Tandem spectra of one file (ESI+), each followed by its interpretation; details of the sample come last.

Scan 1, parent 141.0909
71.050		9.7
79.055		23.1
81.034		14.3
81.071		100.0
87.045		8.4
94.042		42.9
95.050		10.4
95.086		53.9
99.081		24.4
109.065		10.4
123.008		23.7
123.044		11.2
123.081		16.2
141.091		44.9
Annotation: The ion is C8H13O2+. Eluted at 654 s.
Peak assignments: 71.050 = C4H7O+ | 79.055 = C6H7+ | 81.034 = C5H5O+ | 81.071 = C6H9+ | 87.045 = C4H7O2+ | 94.042 = C6H6O+• | 95.050 = C6H7O+ | 95.086 = C7H11+ | 99.081 = C6H11O+ | 109.065 = C7H9O+ | 123.081 = C8H11O+ | 141.091 = C8H13O2+ (precursor)

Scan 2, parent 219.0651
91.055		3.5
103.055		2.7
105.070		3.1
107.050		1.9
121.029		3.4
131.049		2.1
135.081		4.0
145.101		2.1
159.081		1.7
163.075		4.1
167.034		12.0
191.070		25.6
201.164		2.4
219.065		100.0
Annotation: The ion is C12H11O4+. Eluted at 657 s.
Peak assignments: 91.055 = C7H7+ | 103.055 = C8H7+ | 105.070 = C8H9+ | 107.050 = C7H7O+ | 121.029 = C7H5O2+ | 131.049 = C9H7O+ | 135.081 = C9H11O+ | 163.075 = C10H11O2+ | 167.034 = C8H7O4+ | 191.070 = C11H11O3+ | 219.065 = C12H11O4+ (precursor)

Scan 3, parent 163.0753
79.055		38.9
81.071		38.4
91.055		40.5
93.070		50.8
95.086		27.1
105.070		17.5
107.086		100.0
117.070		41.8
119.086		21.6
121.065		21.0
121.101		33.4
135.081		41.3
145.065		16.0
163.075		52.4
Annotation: The ion is C10H11O2+. Eluted at 657 s.
Peak assignments: 79.055 = C6H7+ | 81.071 = C6H9+ | 91.055 = C7H7+ | 93.070 = C7H9+ | 105.070 = C8H9+ | 107.086 = C8H11+ | 117.070 = C9H9+ | 119.086 = C9H11+ | 121.065 = C8H9O+ | 135.081 = C9H11O+ | 145.065 = C10H9O+ | 163.075 = C10H11O2+ (precursor)

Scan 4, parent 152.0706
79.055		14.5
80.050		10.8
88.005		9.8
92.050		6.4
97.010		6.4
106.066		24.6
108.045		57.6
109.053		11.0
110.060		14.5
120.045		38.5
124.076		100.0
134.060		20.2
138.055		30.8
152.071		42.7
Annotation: The ion is C8H10NO2+. Eluted at 658 s.
Peak assignments: 79.055 = C6H7+ | 80.050 = C5H6N+ | 92.050 = C6H6N+ | 106.066 = C7H8N+ | 108.045 = C6H6NO+ | 109.053 = C6H7NO+• | 110.060 = C6H8NO+ | 120.045 = C7H6NO+ | 124.076 = C7H10NO+ | 134.060 = C8H8NO+ | 138.055 = C7H8NO2+ | 152.071 = C8H10NO2+ (precursor)

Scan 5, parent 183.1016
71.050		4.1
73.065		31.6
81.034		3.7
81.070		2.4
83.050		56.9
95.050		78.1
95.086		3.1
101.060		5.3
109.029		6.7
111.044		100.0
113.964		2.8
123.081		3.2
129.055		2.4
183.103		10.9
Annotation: The ion is C10H15O3+. Eluted at 661 s.
Peak assignments: 71.050 = C4H7O+ | 73.065 = C4H9O+ | 83.050 = C5H7O+ | 95.050 = C6H7O+ | 101.060 = C5H9O2+ | 109.029 = C6H5O2+ | 111.044 = C6H7O2+ | 183.103 = C10H15O3+ (precursor)

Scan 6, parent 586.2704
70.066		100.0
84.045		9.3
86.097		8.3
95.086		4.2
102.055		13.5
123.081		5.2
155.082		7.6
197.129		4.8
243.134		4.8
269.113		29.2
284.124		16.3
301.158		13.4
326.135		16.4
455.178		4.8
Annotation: Likely formula C25H39N5O11 ([M+H]+, ion C25H40N5O11+). Class: Carboxylic acids and derivatives. Eluted at 663 s.
Peak assignments: 70.066 = C4H8N+ | 84.045 = C4H6NO+ | 86.097 = C5H12N+ | 95.086 = C7H11+ | 102.055 = C4H8NO2+ | 123.081 = C8H11O+ | 155.082 = C7H11N2O2+ | 197.129 = C10H17N2O2+ | 243.134 = C11H19N2O4+ | 269.113 = C12H17N2O5+ | 284.124 = C12H18N3O5+ | 301.158 = C22H21O+ | 326.135 = C14H20N3O6+ | 455.178 = C19H27N4O9+

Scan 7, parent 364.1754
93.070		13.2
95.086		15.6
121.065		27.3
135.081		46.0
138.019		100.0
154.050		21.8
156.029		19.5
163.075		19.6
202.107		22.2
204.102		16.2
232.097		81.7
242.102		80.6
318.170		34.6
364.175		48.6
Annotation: The ion is C19H26NO6+. Eluted at 666 s.
Peak assignments: 93.070 = C7H9+ | 95.086 = C7H11+ | 121.065 = C8H9O+ | 135.081 = C9H11O+ | 138.019 = C6H4NO3+ | 154.050 = C7H8NO3+ | 156.029 = C6H6NO4+ | 163.075 = C10H11O2+ | 202.107 = C9H16NO4+ | 204.102 = C12H14NO2+ | 232.097 = C13H14NO3+ | 242.102 = C11H16NO5+ | 318.170 = C18H24NO4+ | 364.175 = C19H26NO6+ (precursor)

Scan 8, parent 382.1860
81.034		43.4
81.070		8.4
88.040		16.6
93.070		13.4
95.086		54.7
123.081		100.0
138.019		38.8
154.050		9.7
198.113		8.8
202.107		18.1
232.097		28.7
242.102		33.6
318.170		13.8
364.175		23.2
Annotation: Likely formula C19H27NO7 ([M+H]+, ion C19H28NO7+). Eluted at 670 s.
Peak assignments: 81.034 = C5H5O+ | 81.070 = C6H9+ | 88.040 = C3H6NO2+ | 93.070 = C7H9+ | 95.086 = C7H11+ | 123.081 = C8H11O+ | 138.019 = C6H4NO3+ | 154.050 = C7H8NO3+ | 198.113 = C10H16NO3+ | 202.107 = C9H16NO4+ | 232.097 = C13H14NO3+ | 242.102 = C11H16NO5+ | 318.170 = C18H24NO4+ | 364.175 = C19H26NO6+

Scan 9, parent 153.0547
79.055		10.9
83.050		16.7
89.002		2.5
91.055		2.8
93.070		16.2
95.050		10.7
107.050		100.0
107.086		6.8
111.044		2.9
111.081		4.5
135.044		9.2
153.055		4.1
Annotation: The ion is C8H9O3+. Eluted at 673 s.
Peak assignments: 79.055 = C6H7+ | 83.050 = C5H7O+ | 95.050 = C6H7O+ | 107.050 = C7H7O+ | 135.044 = C8H7O2+ | 153.055 = C8H9O3+ (precursor)

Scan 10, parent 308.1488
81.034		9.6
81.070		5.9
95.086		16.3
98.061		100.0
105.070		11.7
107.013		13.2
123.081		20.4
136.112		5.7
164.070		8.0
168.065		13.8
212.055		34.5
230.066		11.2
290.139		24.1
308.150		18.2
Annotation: Ion formula probably C16H22NO5+. Eluted at 674 s.
Peak assignments: 81.034 = C5H5O+ | 81.070 = C6H9+ | 95.086 = C7H11+ | 98.061 = C5H8NO+ | 105.070 = C8H9+ | 123.081 = C8H11O+ | 136.112 = C9H14N+ | 164.070 = C9H10NO2+ | 168.065 = C8H10NO3+ | 212.055 = C9H10NO5+ | 290.139 = C16H20NO4+ | 308.150 = C16H22NO5+ (precursor)

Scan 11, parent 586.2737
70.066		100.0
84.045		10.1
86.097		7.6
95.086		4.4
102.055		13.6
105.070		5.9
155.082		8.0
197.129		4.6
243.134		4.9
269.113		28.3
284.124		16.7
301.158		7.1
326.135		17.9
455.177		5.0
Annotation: Likely formula C25H39N5O11 ([M+H]+, ion C25H40N5O11+). Class: Carboxylic acids and derivatives. Eluted at 680 s.
Peak assignments: 70.066 = C4H8N+ | 84.045 = C4H6NO+ | 86.097 = C5H12N+ | 95.086 = C7H11+ | 102.055 = C4H8NO2+ | 105.070 = C8H9+ | 155.082 = C7H11N2O2+ | 197.129 = C10H17N2O2+ | 243.134 = C11H19N2O4+ | 269.113 = C12H17N2O5+ | 284.124 = C12H18N3O5+ | 326.135 = C14H20N3O6+ | 455.177 = C19H27N4O9+

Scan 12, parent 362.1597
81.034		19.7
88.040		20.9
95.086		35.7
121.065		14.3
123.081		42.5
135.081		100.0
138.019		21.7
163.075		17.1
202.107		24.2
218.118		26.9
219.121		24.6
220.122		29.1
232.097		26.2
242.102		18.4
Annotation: Likely formula C19H23NO6 ([M+H]+, ion C19H24NO6+). Eluted at 691 s.
Peak assignments: 81.034 = C5H5O+ | 88.040 = C3H6NO2+ | 95.086 = C7H11+ | 121.065 = C8H9O+ | 123.081 = C8H11O+ | 135.081 = C9H11O+ | 138.019 = C6H4NO3+ | 163.075 = C10H11O2+ | 202.107 = C9H16NO4+ | 218.118 = C13H16NO2+ | 232.097 = C13H14NO3+ | 242.102 = C11H16NO5+

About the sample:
Source given for the study: Streptomyces
MS platform: Q Exactive
Extract: methanol
Genotype: wild type
Study: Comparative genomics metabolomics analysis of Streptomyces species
